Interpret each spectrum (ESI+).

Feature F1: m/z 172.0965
130.0861 100 <C6H12NO2+ loss of C2H2O>
125.0231 68
126.0911 68 <C7H12NO+ loss of CH2O2>
84.0806 51 <C5H10N+ loss of C3H4O3>
153.0543 49
56.9650 30
135.0439 26
172.0961 26 <precursor>
67.0542 24 <C5H7+>
109.1010 22
89.0707 19
81.0698 16 <C6H9+ loss of C2H5NO3>
148.9769 13
72.0443 13 <C3H6NO+>
79.0541 13 <C6H7+ loss of C2H7NO3>
113.0595 13 <C6H9O2+ loss of C2H5NO>
149.9401 12
95.0490 11 <C6H7O+ loss of C2H7NO2>
Assignment: C8H14NO3+; most likely C8H13NO3 as [M+H]+. No structure assigned. (p = 0.91). RT = 99 s

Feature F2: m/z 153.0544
125.0231 100 <C6H5O3+ loss of C2H4>
79.0541 72 <C6H7+ loss of C2H2O3>
83.0490 59 <C5H7O+ loss of C3H2O2>
135.0438 47 <C8H7O2+ loss of H2O>
107.0853 42
107.0489 29 <C7H7O+ loss of CH2O2>
153.0544 23 <precursor>
81.0698 21 <C6H9+ loss of C2O3>
93.0697 17
111.0439 17 <C6H7O2+ loss of C2H2O>
135.0803 16
135.0915 12
117.0696 11
71.0491 10 <C4H7O+ loss of C4H2O2>
67.0542 9 <C5H7+ loss of C3H2O3>
109.0646 9 <C7H9O+ loss of CO2>
110.0599 9
91.0541 7 <C7H7+ loss of CH2O3>
Assignment: The ion is C8H9O3+. (p = 1.00) May be an in-source fragment of F1. RT = 99 s

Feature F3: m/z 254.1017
213.0755 100 <C10H13O5+ loss of C2H3N>
81.0698 28 <C6H9+>
195.0647 27 <C10H11O4+ loss of C2H5NO>
95.0854 20 <C7H11+>
123.0438 17 <C7H7O2+>
193.0496 13 <C10H9O4+ loss of C2H7NO>
123.0803 13 <C8H11O+>
105.0698 13 <C8H9+>
169.0493 11 <C8H9O4+ loss of C4H7NO>
167.0337 10 <C8H7O4+ loss of C4H9NO>
91.0541 10 <C7H7+>
218.0808 9 <C12H12NO3+ loss of 2 H2O>
254.1025 8 <precursor>
235.0576 8
93.0697 6 <C7H9+>
195.0286 6 <C9H7O5+ loss of C3H9N>
214.0792 5
133.0646 5 <C9H9O+>
Assignment: The ion is C12H16NO5+. (p = 0.98). RT = 101 s

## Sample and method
Organism: Alternaria
Instrument: Q Exactive
Sample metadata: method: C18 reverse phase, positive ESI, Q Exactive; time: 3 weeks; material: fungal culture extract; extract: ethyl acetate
Project: Chemical and Genetic Fungal Diversity
MassIVE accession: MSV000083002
